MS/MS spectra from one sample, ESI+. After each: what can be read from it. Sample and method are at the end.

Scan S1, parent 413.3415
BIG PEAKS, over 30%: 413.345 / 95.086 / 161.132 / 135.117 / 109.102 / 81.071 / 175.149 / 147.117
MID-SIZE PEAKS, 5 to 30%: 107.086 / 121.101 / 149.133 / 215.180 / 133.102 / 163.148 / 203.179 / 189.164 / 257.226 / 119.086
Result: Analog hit: 24(S)-hydroxycholesterol | CC(C)C(O)CCC(C)C1CCC2C3CC=C4CC(O)CCC4(C)C3CCC12C | [M+H-H2O]+ | delta +27.9949 | +CO. Ion formula C28H45O2+. The scaffold is a hypothesis. Elutes at 6.2 min.
Annotated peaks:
81.071 = C6H9+
95.086 = C7H11+
107.086 = C8H11+
109.102 = C8H13+
119.086 = C9H11+
121.101 = C9H13+
133.102 = C10H13+
135.117 = C10H15+
147.117 = C11H15+
149.133 = C11H17+
161.132 = C12H17+
163.148 = C12H19+
175.149 = C13H19+
189.164 = C14H21+
203.179 = C15H23+
215.180 = C16H23+
257.226 = C19H29+
413.345 = precursor

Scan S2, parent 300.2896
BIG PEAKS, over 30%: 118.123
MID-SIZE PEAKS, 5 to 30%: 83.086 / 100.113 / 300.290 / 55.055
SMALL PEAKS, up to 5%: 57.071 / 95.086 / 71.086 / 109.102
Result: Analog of Lauric isopropanolamide (CCCCCCCCCCCC(=O)NCC(C)O); mass difference +42.0470, +C3H6. Formula C18H37NO2, [M+H]+. Most simply C3H6 more (longer chain), position undetermined. The scaffold is a hypothesis. Elutes at 6.7 min.
Annotated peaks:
57.071 = C4H9+
71.086 = C5H11+
83.086 = C6H11+
95.086 = C7H11+
100.113 = C6H14N+
109.102 = C8H13+
118.123 = C6H16NO+
300.290 = precursor

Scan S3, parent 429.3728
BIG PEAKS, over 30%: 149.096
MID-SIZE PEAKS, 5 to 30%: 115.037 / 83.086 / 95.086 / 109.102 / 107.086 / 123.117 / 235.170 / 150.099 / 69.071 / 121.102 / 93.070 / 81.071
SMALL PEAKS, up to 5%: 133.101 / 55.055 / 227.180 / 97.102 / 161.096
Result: Ion formula C29H49O2+; adduct and structure open. Elutes at 6.9 min.
Annotated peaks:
55.055 = C4H7+
69.071 = C5H9+
81.071 = C6H9+
83.086 = C6H11+
93.070 = C7H9+
95.086 = C7H11+
97.102 = C7H13+
107.086 = C8H11+
109.102 = C8H13+
121.102 = C9H13+
123.117 = C9H15+
133.101 = C10H13+
149.096 = C10H13O+
161.096 = C11H13O+
227.180 = C17H23+
235.170 = C15H23O2+
Structure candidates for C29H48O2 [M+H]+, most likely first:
CC(=CCCC(C)CCCC1(C)CCc2c(C)c(O)c(C)c(C)c2O1)CCCC(C)C (0.10)
Cc1cc(C)c2c(c1C)OC(C)(CCCC(C)CCCC(C)CCCC1(C)CO1)CC2 (in silico) (0.03)
not listed (0.87)

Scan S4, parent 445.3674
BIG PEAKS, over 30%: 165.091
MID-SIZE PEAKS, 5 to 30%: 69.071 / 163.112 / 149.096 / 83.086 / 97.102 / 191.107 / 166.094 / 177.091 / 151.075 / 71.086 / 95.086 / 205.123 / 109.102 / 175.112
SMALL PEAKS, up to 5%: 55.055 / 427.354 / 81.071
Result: Ion formula C29H49O3+; adduct and structure open. Elutes at 8.2 min.
Annotated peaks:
55.055 = C4H7+
69.071 = C5H9+
71.086 = C5H11+
81.071 = C6H9+
83.086 = C6H11+
95.086 = C7H11+
97.102 = C7H13+
109.102 = C8H13+
149.096 = C10H13O+
151.075 = C9H11O2+
163.112 = C11H15O+
165.091 = C10H13O2+
175.112 = C12H15O+
177.091 = C11H13O2+
191.107 = C12H15O2+
205.123 = C13H17O2+

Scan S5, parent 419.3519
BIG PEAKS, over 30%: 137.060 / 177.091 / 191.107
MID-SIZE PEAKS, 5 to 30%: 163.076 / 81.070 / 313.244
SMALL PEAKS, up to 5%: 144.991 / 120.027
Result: Ion formula C27H47O3+; adduct and structure open. Likely class: Prenol lipids. Elutes at 8.3 min.
Annotated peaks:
81.070 = C6H9+
137.060 = C8H9O2+
163.076 = C10H11O2+
177.091 = C11H13O2+
191.107 = C12H15O2+

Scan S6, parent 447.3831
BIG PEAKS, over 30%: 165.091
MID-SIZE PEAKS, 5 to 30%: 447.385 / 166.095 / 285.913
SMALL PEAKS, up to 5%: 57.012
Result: Ion formula C29H51O3+; adduct and structure open. Likely class: Prenol lipids. Elutes at 8.8 min.
Annotated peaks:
165.091 = C10H13O2+
447.385 = precursor
Structure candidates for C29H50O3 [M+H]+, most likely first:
13-hydroxy-alpha-tocopherol, Cc1c(C)c2c(c(C)c1O)CCC(C)(CCCC(C)CCCC(C)CCCC(C)CO)O2 (0.27)
Tocopherylquinone, CC1=C(C)C(=O)C(CCC(C)(O)CCCC(C)CCCC(C)CCCC(C)C)=C(C)C1=O (0.10)
Cc1c(C)c2c(c(C)c1O)CCC(C)(CCCC(C)CC(O)CC(C)CCCC(C)C)O2 (0.09)
Cc1c(C)c2c(c(C)c1O)CCC(C)(CCCC(C)CCCC(C)CCCC(C)(C)O)O2 (0.09)
Cc1c(C)c2c(c(C)c1O)CCC(C)(COCCC(C)CCCC(C)CCCC(C)C)O2 (0.05)
not listed (0.40)

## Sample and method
Sample origin: Rattus norvegicus
MS platform: Q Exactive
Study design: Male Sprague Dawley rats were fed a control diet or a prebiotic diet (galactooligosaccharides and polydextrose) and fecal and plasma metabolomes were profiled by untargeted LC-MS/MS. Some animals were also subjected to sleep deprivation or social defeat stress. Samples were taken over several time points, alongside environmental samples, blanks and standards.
Sample: treatment: prebiotic diet (GOS and polydextrose); method: C18 reverse phase, positive mode, Q Exactive; sleep: ad libitum; material: feces; time: time point 3; strain: Sprague Dawley; latitude and longitude as deposited: 42.06 N, 87.67 W; extract: methanol-water methanol-water (1:1)
Study: ONR Primary - Stool and Plasma
